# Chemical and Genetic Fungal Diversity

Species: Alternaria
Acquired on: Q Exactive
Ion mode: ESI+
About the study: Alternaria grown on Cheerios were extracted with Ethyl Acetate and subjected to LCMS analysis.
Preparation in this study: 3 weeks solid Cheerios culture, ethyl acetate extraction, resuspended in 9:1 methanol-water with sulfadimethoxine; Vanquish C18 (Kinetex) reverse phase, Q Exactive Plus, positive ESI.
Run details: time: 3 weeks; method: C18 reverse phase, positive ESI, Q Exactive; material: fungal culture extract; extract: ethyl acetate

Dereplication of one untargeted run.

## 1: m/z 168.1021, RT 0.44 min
# over 25%
107.049 [C7H7O+ (C2H7NO lost)]
# up to 25%
85.028 / 108.052 / 121.084 / 130.982 / 140.071 [C7H10NO2+ (C2H4 lost)] / 144.998 / 150.055 / 151.074 / 168.101 [C9H14NO2+ precursor]
ID: The ion is C9H14NO2+.

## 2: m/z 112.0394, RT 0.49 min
# over 25%
68.050 [C4H6N+ (CO2 lost)]
# up to 25%
67.054 / 69.034 [C4H5O+ (HNCO lost)] / 69.053 / 70.029 / 94.029 [C5H4NO+ (H2O lost)] / 112.039 [C5H6NO2+ precursor]
ID: The ion is C5H6NO2+.

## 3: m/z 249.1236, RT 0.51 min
# over 25%
177.102 [C10H13N2O+ (C3H4O2 lost)] / 189.102 [C11H13N2O+ (C2H4O2 lost)] / 231.113 [C13H15N2O2+ (H2O lost)]
# up to 25%
70.065 [C4H8N+] / 130.065 [C9H8N+] / 147.092 [C9H11N2+] / 148.076 [C9H10NO+] / 190.086 [C11H12NO2+ (C2H5NO lost)] / 208.095 / 219.113 [C12H15N2O2+ (CH2O lost)]
ID: C13H17N2O3+; most likely C13H16N2O3 as [M+H]+. No structure assigned.

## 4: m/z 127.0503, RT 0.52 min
# over 25%
127.050 [C5H7N2O2+ precursor]
# up to 25%
71.049 [C4H7O+ (CN2O lost)] / 81.034 / 81.070 / 82.065 / 84.044 [C4H6NO+ (HNCO lost)] / 109.029 / 109.040 [C5H5N2O+ (H2O lost)] / 110.024 [C5H4NO2+ (NH3 lost)] / 110.060
ID: C5H7N2O2+; most likely C5H6N2O2 as [M+H]+. No structure assigned.
Ranked candidates for C5H6N2O2 [M+H]+: Thymine, Cc1cnc(O)nc1O: 15%; not listed: 85%

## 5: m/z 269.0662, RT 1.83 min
# over 25%
251.055 [C12H11O6+ (H2O lost)]
# up to 25%
70.065 / 99.008 [C4H3O3+] / 111.044 [C6H7O2+] / 136.062 / 137.023 [C7H5O3+] / 141.018 [C6H5O4+] / 155.034 [C7H7O4+] / 223.060 [C11H11O5+ (CH2O2 lost)] / 252.058
ID: Formula C12H12O7 ([M+H]+), rings plus double bonds: 7. No structure assigned.

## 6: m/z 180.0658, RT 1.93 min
# over 25%
94.065 [C6H8N+ (C3H2O3 lost)] / 180.066 [C9H10NO3+ precursor]
# up to 25%
56.965 / 95.049 / 95.068 / 120.045 [C7H6NO+ (C2H4O2 lost)] / 136.076 [C8H10NO+ (CO2 lost)] / 138.055 [C7H8NO2+ (C2H2O lost)] / 161.060 / 162.055 [C9H8NO2+ (H2O lost)]
ID: C9H9NO3, [M+H]+: 4-Acetamidobenzoic acid or an isomer (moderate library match). O=C(C)Nc1ccc(C(=O)O)cc1

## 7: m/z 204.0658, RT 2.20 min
# over 25%
139.982 / 145.052 [C9H7NO+•] / 151.052 / 160.076 [C10H10NO+ (CO2 lost)] / 162.055 [C9H8NO2+ (C2H2O lost)]
# up to 25%
142.047 / 142.065 [C10H8N+ (CH2O3 lost)] / 160.057 / 190.050 [C10H8NO3+ (CH2 lost)] / 204.065 [C11H10NO3+ precursor]
ID: The ion is C11H10NO3+.

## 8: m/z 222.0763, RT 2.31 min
# over 25%
145.053 [C9H7NO+•] / 160.076 [C10H10NO+ (CH2O3 lost)] / 162.055 [C9H8NO2+ (C2H4O2 lost)] / 204.066 [C11H10NO3+ (H2O lost)] / 205.085
# up to 25%
58.065 [C3H8N+] / 147.044 [C9H7O2+ (C2H5NO2 lost)] / 149.023 [C8H5O3+ (C3H7NO lost)] / 176.070 [C10H10NO2+ (CH2O2 lost)] / 178.123
ID: C11H12NO4+; most likely C11H11NO4 as [M+H]+. No structure assigned.

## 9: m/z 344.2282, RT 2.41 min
# over 25%
89.060 [C4H9O2+] / 118.086 / 133.086 [C6H13O3+] / 327.201 [C14H31O8+ (NH3 lost)]
# up to 25%
109.101 [C8H13+] / 130.086 / 177.113 [C8H17O4+] / 206.055 / 297.181 / 303.084
ID: The ion is C14H34NO8+.

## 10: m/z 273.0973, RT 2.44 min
# over 25%
58.065 / 181.086 [C10H13O3+ (C2H4O4 lost)] / 191.070 [C11H11O3+ (CH6O4 lost)] / 209.081 [C11H13O4+ (CH2O2 + H2O lost)] / 255.087 [C12H15O6+ (H2O lost)]
# up to 25%
123.117 [C9H15+] / 149.060 [C9H9O2+] / 210.084 / 237.076 [C12H13O5+ (2 H2O lost)] / 256.090
ID: C12H17O7+; most likely C12H16O7 as [M+H]+. No structure assigned.

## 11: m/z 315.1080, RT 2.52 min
# over 25%
102.091 / 183.065 [C9H11O4+] / 237.076 [C12H13O5+ (C2H6O3 lost)]
# up to 25%
116.107 / 123.117 [C9H15+] / 139.039 [C7H7O3+] / 149.060 [C9H9O2+] / 170.118 / 193.139 / 311.044
ID: C14H19O8+; most likely C14H18O8 as [M+H]+. No structure assigned.

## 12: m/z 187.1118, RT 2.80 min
# over 25%
57.070 [C4H9+] / 102.055 / 102.091 / 129.070 [C10H9+ (C3H6O lost)] / 187.112 [C13H15O+ precursor]
# up to 25%
85.028 / 123.081 [C8H11O+ (C5H4 lost)] / 137.060 / 145.101 [C11H13+ (C2H2O lost)] / 169.101 [C13H13+ (H2O lost)]
ID: The ion is C13H15O+.

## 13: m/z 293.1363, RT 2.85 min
# over 25%
257.081 / 275.125 [C14H20NaO4+ (H2O lost)] / 293.135 [C14H22NaO5+ precursor]
# up to 25%
69.070 [C5H9+] / 115.075 [C6H11O2+] / 229.086 / 274.114 / 275.050 / 275.093 / 276.129
ID: C14H22NaO5+; most likely C14H22O5 as [M+Na]+. No structure assigned.

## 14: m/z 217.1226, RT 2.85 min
# over 25%
69.070 [C5H9+] / 129.070 [C10H9+ (C4H8O2 lost)] / 131.086 [C10H11+ (C4H6O2 lost)] / 157.065 [C11H9O+ (C3H8O lost)] / 159.081 [C11H11O+ (C3H6O lost)] / 171.117 [C13H15+ (CH2O2 lost)] / 199.112 [C14H15O+ (H2O lost)] / 217.122 [C14H17O2+ precursor]
# up to 25%
157.101 [C12H13+ (C2H4O2 lost)] / 158.069
ID: The ion is C14H17O2+.

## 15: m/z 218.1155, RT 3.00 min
# over 25%
218.115 [C11H17NNaO2+ precursor]
# up to 25%
69.070 [C5H9+] / 100.039 [C4H6NO2+] / 131.086 [C10H11+ (CH6NNaO2 lost)] / 159.081 [C11H11O+ (H6NNaO lost)] / 159.117 / 175.087 / 176.972 / 199.112 / 200.071
ID: The ion is C11H17NNaO2+. This ion alone may not settle the call.

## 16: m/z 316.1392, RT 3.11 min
# over 25%
183.065 [C9H11O4+] / 281.103 [C14H17O6+ (H2O + NH3 lost)] / 283.108 / 299.113 [C14H19O7+ (NH3 lost)]
# up to 25%
102.091 / 181.086 [C10H13O3+] / 205.086 [C12H13O3+] / 249.076 [C13H13O5+ (CH9NO2 lost)] / 267.086 [C13H15O6+ (CH7NO lost)] / 284.111
ID: C14H22NO7+; most likely C14H18O7 as [M+NH4]+. No structure assigned.

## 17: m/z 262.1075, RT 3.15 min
# over 25%
216.102 [C13H14NO2+ (CH2O2 lost)] / 262.107 [C14H16NO4+ precursor]
# up to 25%
121.065 [C8H9O+] / 123.117 / 124.039 [C6H6NO2+] / 172.076 [C11H10NO+ (C3H6O3 lost)] / 177.091 [C11H13O2+ (C3H3NO2 lost)] / 202.086 [C12H12NO2+ (C2H4O2 lost)] / 226.086 [C14H12NO2+ (2 H2O lost)] / 244.097 [C14H14NO3+ (H2O lost)]
ID: C14H16NO4+; most likely C14H15NO4 as [M+H]+. No structure assigned.

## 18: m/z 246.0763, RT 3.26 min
# over 25%
156.081 [C11H10N+ (C2H2O4 lost)] / 184.076 [C12H10NO+ (CH2O3 lost)] / 210.055 [C13H8NO2+ (2 H2O lost)] / 228.066 [C13H10NO3+ (H2O lost)] / 246.076 [C13H12NO4+ precursor]
# up to 25%
129.070 [C10H9+] / 154.065 / 182.060 [C12H8NO+ (CH2O2 + H2O lost)] / 200.071 [C12H10NO2+ (CH2O2 lost)] / 229.069
ID: C13H12NO4+ fits the precursor and fragments; [M+H]+ of C13H11NO4. Structure not assigned.

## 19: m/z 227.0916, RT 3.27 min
# over 25%
209.081 [C11H13O4+ (H2O lost)] / 227.092 [C11H15O5+ precursor]
# up to 25%
93.070 [C7H9+] / 125.096 [C8H13O+] / 139.075 [C8H11O2+ (C3H4O3 lost)] / 149.060 [C9H9O2+ (C2H6O3 lost)] / 153.091 [C9H13O2+ (C2H2O3 lost)] / 167.070 [C9H11O3+ (C2H4O2 lost)] / 167.107 / 181.086 [C10H13O3+ (CH2O2 lost)]
ID: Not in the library, but it fragments like 3-(4-methoxy-6-oxopyran-2-yl)butanoic acid (COc1cc(C(C)CC(=O)O)oc(=O)c1) offset by +14.0157 = +CH2. (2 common, 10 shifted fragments) Ion C11H15O5+, neutral C11H14O5. The scaffold is a hypothesis.

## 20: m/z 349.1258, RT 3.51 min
# over 25%
136.062 / 163.073 [C8H12NaO2+] / 187.075 [C12H11O2+] / 205.086 [C12H13O3+] / 207.101 [C12H15O3+] / 223.097 [C12H15O4+] / 225.110 [C10H18NaO4+] / 267.123 [C14H19O5+ (C2H3NaO2 lost)] / 289.105 [C14H18NaO5+ (C2H4O2 lost)] / 349.126 [C16H22NaO7+ precursor]
ID: C16H22NaO7+; most likely C16H22O7 as [M+Na]+. No structure assigned.

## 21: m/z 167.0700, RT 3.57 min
# over 25%
79.054 [C6H7+ (C3H4O3 lost)] / 111.080 [C7H11O+ (C2O2 lost)] / 139.075 [C8H11O2+ (CO lost)] / 167.070 [C9H11O3+ precursor]
# up to 25%
81.070 [C6H9+ (C3H2O3 lost)] / 84.960 / 107.049 [C7H7O+ (C2H4O2 lost)] / 107.086 / 108.057 / 125.060 [C7H9O2+ (C2H2O lost)]
ID: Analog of 4-Methylcatechol (Cc1ccc(O)c(O)c1); mass difference +42.0106, +C2H2O. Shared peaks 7, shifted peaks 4. So [M+H]+ of C9H10O3. The scaffold is a hypothesis.

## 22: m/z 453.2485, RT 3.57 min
# over 25%
209.117 [C12H17O3+] / 227.128 [C12H19O4+]
# up to 25%
139.039 [C7H7O3+] / 139.075 [C8H11O2+] / 167.070 [C9H11O3+] / 168.077 / 177.089 / 181.122 / 210.121 / 228.131
ID: The ion is C24H37O8+.

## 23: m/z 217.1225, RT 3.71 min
# over 25%
91.054 [C7H7+] / 93.070 [C7H9+] / 105.070 [C8H9+] / 117.070 [C9H9+] / 129.070 [C10H9+ (C4H8O2 lost)] / 131.086 [C10H11+ (C4H6O2 lost)] / 143.086 [C11H11+ (C3H6O2 lost)] / 157.101 [C12H13+ (C2H4O2 lost)] / 171.117 [C13H15+ (CH2O2 lost)] / 217.122 [C14H17O2+ precursor]
ID: The ion is C14H17O2+.

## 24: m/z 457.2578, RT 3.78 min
# over 25%
85.065 [C5H9O+] / 113.060 [C6H9O2+] / 279.138 [C19H19O2+] / 309.185 [C21H25O2+] / 403.227 [C27H31O3+ (3 H2O lost)] / 421.237 [C27H33O4+ (2 H2O lost)] / 439.248 [C27H35O5+ (H2O lost)] / 457.259 [C27H37O6+ precursor]
# up to 25%
67.054 [C5H7+] / 399.217 [C24H31O5+ (C3H6O lost)]
ID: Formula only (level 4): ion C27H37O6+; adduct uncertain.

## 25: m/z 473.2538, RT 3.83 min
# over 25%
341.175 [C21H25O4+] / 419.221 [C27H31O4+ (3 H2O lost)] / 437.232 [C27H33O5+ (2 H2O lost)] / 455.242 [C27H35O6+ (H2O lost)] / 473.252 [C27H37O7+ precursor]
# up to 25%
99.081 [C6H11O+] / 189.091 [C12H13O2+] / 323.164 [C21H23O3+] / 438.235 / 456.246
ID: The ion is C27H37O7+.

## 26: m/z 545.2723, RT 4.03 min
# over 25%
527.262 [C28H40NaO8+ (H2O lost)] / 545.273 [C28H42NaO9+ precursor]
# up to 25%
257.115 [C14H18NaO3+] / 275.126 [C14H20NaO4+] / 293.137 [C14H22NaO5+] / 483.271 [C27H40NaO6+ (CH2O3 lost)] / 503.297 / 504.300 / 509.250 / 528.267
ID: C28H42NaO9+; most likely C28H42O9 as [M+Na]+. No structure assigned.

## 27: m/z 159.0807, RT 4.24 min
# over 25%
145.065 [C10H9O+ (CH2 lost)] / 159.081 [C11H11O+ precursor]
# up to 25%
91.054 [C7H7+ (C4H4O lost)] / 116.062 [C9H8+•] / 117.070 [C9H9+ (C2H2O lost)] / 129.070 [C10H9+ (CH2O lost)] / 131.086 [C10H11+ (CO lost)] / 132.093 / 141.070 [C11H9+ (H2O lost)] / 144.057 [C10H8O+•]
ID: The ion is C11H11O+.

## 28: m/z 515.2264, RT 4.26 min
# over 25%
139.039 [C7H7O3+] / 144.093 [C11H12+•] / 203.107 [C13H15O2+] / 251.128 [C14H19O4+] / 265.107 [C14H17O5+]
# up to 25%
83.049 [C5H7O+] / 205.122 [C13H17O2+] / 233.117 [C14H17O3+] / 247.097 [C14H15O4+] / 252.132
ID: The ion is C28H35O9+.

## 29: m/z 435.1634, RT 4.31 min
# over 25%
203.053 [C6H12NaO6+] / 435.162 [C20H28NaO9+ precursor]
# up to 25%
123.117 [C9H15+] / 133.065 [C9H9O+] / 173.096 [C12H13O+] / 177.091 [C11H13O2+] / 233.117 [C14H17O3+] / 234.149 / 255.099 [C14H16NaO3+] / 257.115 [C14H18NaO3+]
ID: C20H28NaO9+; most likely C20H28O9 as [M+Na]+. No structure assigned.

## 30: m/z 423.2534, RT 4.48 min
# over 25%
85.065 [C5H9O+] / 113.060 [C6H9O2+] / 263.143 [C19H19O+] / 281.154 [C19H21O2+] / 405.242 [C27H33O3+ (H2O lost)] / 423.251 [C27H35O4+ precursor]
# up to 25%
67.054 [C5H7+] / 143.086 [C11H11+] / 177.089 / 311.201 [C21H27O2+]
ID: Precursor ion composition C27H35O4+; no structure assigned.

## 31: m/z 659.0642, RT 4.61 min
# over 25%
309.001 / 341.027 [C15H10NaO8+]
# up to 25%
177.088 / 207.099 / 310.004 / 327.011 [C14H8NaO8+] / 342.030 / 350.027 / 382.054
ID: The ion is C30H20NaO16+.

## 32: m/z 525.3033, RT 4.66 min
# over 25%
185.042 [C6H10NaO5+] / 363.251 [C20H36NaO4+] / 525.305 [C26H46NaO9+ precursor]
# up to 25%
81.070 / 345.240 [C20H34NaO3+] / 346.243 / 364.254 / 463.305 / 469.009 / 507.294 [C26H44NaO8+ (H2O lost)]
ID: C26H46NaO9+; most likely C26H46O9 as [M+Na]+. No structure assigned.

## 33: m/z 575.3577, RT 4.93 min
# over 25%
269.190 [C19H25O+] / 413.305 [C27H41O3+]
# up to 25%
69.070 [C5H9+] / 85.028 [C4H5O2+] / 97.065 [C6H9O+] / 109.065 [C7H9O+] / 115.075 [C6H11O2+] / 167.107 [C10H15O2+] / 270.193 / 299.237 [C21H31O+]
ID: The ion is C33H51O8+.
Ranked candidates: CC1=C(CCC(C)COC2OC(CO)C(O)C(O)C2O)OC2CC3C4CCC5=CC(=O)CCC5(C)C4CCC3(C)C12 as [M+H]+: 8%; CC(CCC1(O)OC2CC3C4CCC5=CC(=O)CCC5(C)C4CCC3(C)C2C1C)COC1OC(CO)C(O)C(O)C1O as [M+H-H2O]+: 4%; not listed: 88%

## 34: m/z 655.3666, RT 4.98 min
# over 25%
493.314 [C26H46NaO7+] / 655.367 [C32H56NaO12+ precursor]
# up to 25%
185.042 [C6H10NaO5+] / 337.159 [C25H21O+] / 413.303 / 431.313 [C25H44NaO4+] / 432.316 / 475.303 [C26H44NaO6+] / 494.317 / 563.277
ID: C32H56NaO12+; most likely C32H56O12 as [M+Na]+. No structure assigned. Likely class: Prenol lipids.

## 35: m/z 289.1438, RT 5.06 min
# over 25%
289.144 [C17H21O4+ precursor]
# up to 25%
99.044 [C5H7O2+] / 113.060 [C6H9O2+] / 161.096 [C11H13O+] / 175.112 [C12H15O+] / 201.128 [C14H17O+ (C3H4O3 lost)] / 203.107 [C13H15O2+ (C4H6O2 lost)] / 231.102 [C14H15O3+ (C3H6O lost)] / 261.148 [C16H21O3+ (CO lost)] / 271.060
ID: The ion is C17H21O4+.

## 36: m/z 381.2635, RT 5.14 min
# over 25%
81.070 [C6H9+] / 95.086 [C7H11+] / 107.086 [C8H11+] / 109.101 [C8H13+] / 121.101 / 133.101 [C10H13+] / 137.096 [C9H13O+] / 303.232 [C20H31O2+ (C2H6O3 lost)] / 327.232 [C22H31O2+ (3 H2O lost)] / 345.242 [C22H33O3+ (2 H2O lost)]
ID: C22H37O5+; most likely C22H36O5 as [M+H]+. No structure assigned.

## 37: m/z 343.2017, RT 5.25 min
# over 25%
175.050 [C9H7N2O2+] / 176.034 [C9H6NO3+] / 299.212 [C19H27N2O+ (CO2 lost)] / 343.201 [C20H27N2O3+ precursor]
# up to 25%
136.063 / 137.071 [C7H9N2O+] / 163.050 [C8H7N2O2+] / 164.034 [C8H6NO3+] / 177.038 / 326.175 [C20H24NO3+ (NH3 lost)]
ID: C20H27N2O3+; most likely C20H26N2O3 as [M+H]+. No structure assigned.

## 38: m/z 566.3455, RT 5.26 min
# over 25%
257.115 [C9H22O6P+] / 258.118 / 566.345 [C27H53NO9P+ precursor]
# up to 25%
107.049 [C7H7O+] / 259.121 / 298.141 [C11H25NO6P+] / 299.145 / 357.240 [C16H38O6P+] / 400.210 [C16H35NO8P+] / 548.338
ID: Best formula C27H52NO9P as [M+H]+; not identified further.
